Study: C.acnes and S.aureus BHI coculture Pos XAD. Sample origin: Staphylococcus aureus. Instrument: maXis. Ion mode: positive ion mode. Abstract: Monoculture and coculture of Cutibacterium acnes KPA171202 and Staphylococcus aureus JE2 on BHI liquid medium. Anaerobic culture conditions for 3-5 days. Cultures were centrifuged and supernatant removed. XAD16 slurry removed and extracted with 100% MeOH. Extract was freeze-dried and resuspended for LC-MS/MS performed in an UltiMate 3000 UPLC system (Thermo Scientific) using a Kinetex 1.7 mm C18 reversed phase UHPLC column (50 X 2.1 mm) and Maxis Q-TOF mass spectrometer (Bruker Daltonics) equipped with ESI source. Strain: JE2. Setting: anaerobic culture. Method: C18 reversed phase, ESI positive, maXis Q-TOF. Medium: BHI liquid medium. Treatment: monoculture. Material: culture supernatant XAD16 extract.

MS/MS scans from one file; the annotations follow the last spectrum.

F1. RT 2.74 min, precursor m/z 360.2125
1) 185.1663 9999 "C10H21N2O+ loss of C6H9NO5"
2) 183.1499 5327 "C10H19N2O+ loss of C6H11NO5"
3) 148.0619 4563 "C5H10NO4+"
4) 261.1433 3811
5) 247.1111 3227
6) 120.0669 2780 "C4H10NO3+"
7) 120.0825 2546
8) 231.0950 2442
9) 171.0776 2074 "C7H11N2O3+ loss of C9H19NO3"
10) 213.0867 2035
11) 131.0578 1830
12) 130.0499 1815 "C5H8NO3+"
13) 143.1189 1799 "C7H15N2O+"
14) 110.0739 1697
F2. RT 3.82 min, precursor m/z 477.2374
1) 229.1547 9999 "C11H21N2O3+"
2) 151.0636 3398 "C8H9NO2+•"
3) 214.0534 2944 "C9H12NO3S+"
4) 150.0560 2810 "C8H8NO2+"
5) 157.0980 2697 "C7H13N2O2+"
6) 249.0906 2062 "C9H17N2O4S+"
7) 168.0665 1854 "C8H10NO3+"
8) 230.1568 1246
9) 185.0930 798 "C8H13N2O3+"
10) 129.1037 695 "C6H13N2O+"
11) 183.1502 600 "C10H19N2O+"
12) 167.0829 500 "C8H11N2O2+"
13) 124.0413 395
14) 312.1898 379
F3. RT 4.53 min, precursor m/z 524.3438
1) 169.1343 9999 "C9H17N2O+"
2) 197.1287 8241 "C10H17N2O2+"
3) 213.1600 2966 "C11H21N2O2+"
4) 185.1653 2749 "C10H21N2O+"
5) 312.1918 1730 "C15H26N3O4+"
6) 310.2121 1727
7) 116.0723 1332 "C5H10NO2+"
8) 215.1395 997 "C10H19N2O3+"
9) 170.1373 958
10) 198.1320 942
11) 211.1446 709 "C11H19N2O2+"
12) 229.1547 399
13) 214.1622 325
14) 313.1932 317
F4. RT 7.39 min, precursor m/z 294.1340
1) 136.0758 9999 "C8H10NO+ loss of C7H10O4"
2) 119.0507 3108 "C8H7O+ loss of C7H13NO4"
3) 137.0777 1755
4) 165.0558 1654 "C9H9O3+ loss of C6H11NO2"
5) 182.0813 1648 "C9H12NO3+ loss of C6H8O2"
6) 125.0682 1026
7) 292.1828 881
8) 147.0406 809
9) 249.1553 802
10) 109.1012 629 "C8H13+ loss of C7H7NO5"
11) 237.1113 607
12) 200.0576 585 "C8H10NO5+ loss of C7H10"
13) 106.0526 571
14) 135.0843 564
F5. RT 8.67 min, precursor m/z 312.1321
1) 185.0720 9999 "C11H9N2O+ loss of C6H9NO2"
2) 266.1296 4453 "C16H16N3O+ loss of CH2O2"
3) 213.0672 2398 "C12H9N2O2+ loss of C5H9NO"
4) 248.1188 2261 "C16H14N3+ loss of CH2O2 + H2O"
5) 167.0570 1905
6) 186.0735 1567
7) 267.1364 1499 "C16H17N3O+•"
8) 269.1510 881
9) 214.0725 762
10) 268.2974 537
11) 271.1688 506
12) 253.2056 493
13) 249.1083 475
14) 187.1086 468

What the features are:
F1 (360.2125): Likely formula C16H29N3O6 ([M+H]+, ion C16H30N3O6+).
Possible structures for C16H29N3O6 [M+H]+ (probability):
Val-Leu-Glu, CC(C)CC(NC(=O)C(N)C(C)C)C(=O)NC(CCC(=O)O)C(=O)O (0.05)
Val-Ile-Glu, CCC(C)C(NC(=O)C(N)C(C)C)C(=O)NC(CCC(=O)O)C(=O)O (0.05)
Leu-Val-Glu, CC(C)CC(N)C(=O)NC(C(=O)NC(CCC(=O)O)C(=O)O)C(C)C (0.03)
other (0.87)
F2 (477.2374): Likely formula C20H36N4O7S ([M+H]+, ion C20H37N4O7S+). Likely class: Polypeptides.
Possible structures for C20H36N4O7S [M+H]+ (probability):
CCC(C)C(NC(=O)C1CCCN1C(=O)C(CCS(C)=O)NC(=O)C(N)C(C)O)C(=O)O (in silico) (0.08)
CC(C)CC(NC(=O)C1CCCN1C(=O)C(CCS(C)=O)NC(=O)C(N)C(C)O)C(=O)O (in silico) (0.03)
other (0.89)
F3 (524.3438): Likely formula C26H45N5O6 ([M+H]+, ion C26H46N5O6+). Likely class: Polypeptides.
Possible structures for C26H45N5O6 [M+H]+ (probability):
CC(C)CC(NC(=O)C(N)C(C)C)C(=O)N1CCCC1C(=O)NC(C(=O)N1CCCC1C(=O)O)C(C)C (0.45)
CCC(C)C(NC(=O)C(N)C(C)C)C(=O)N1CCCC1C(=O)NC(C(=O)N1CCCC1C(=O)O)C(C)C (in silico) (0.05)
other (0.50)
F4 (294.1340): Likely formula C15H19NO5 ([M+H]+, ion C15H20NO5+). Likely class: Carboxylic acids and derivatives.
Possible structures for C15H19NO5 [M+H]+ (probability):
CC(=O)CCCC(=O)NC(Cc1ccc(O)cc1)C(=O)O (in silico) (0.17)
other (0.83)
F5 (312.1321): Likely formula C17H17N3O3 ([M+H]+, ion C17H18N3O3+).
Possible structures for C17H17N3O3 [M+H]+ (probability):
CC(C)C(NC(=O)c1cc2c(cn1)[nH]c1ccccc12)C(=O)O (0.31)
CC(C)C(NC(=O)c1nccc2c1[nH]c1ccccc12)C(=O)O (in silico) (0.09)
other (0.60)
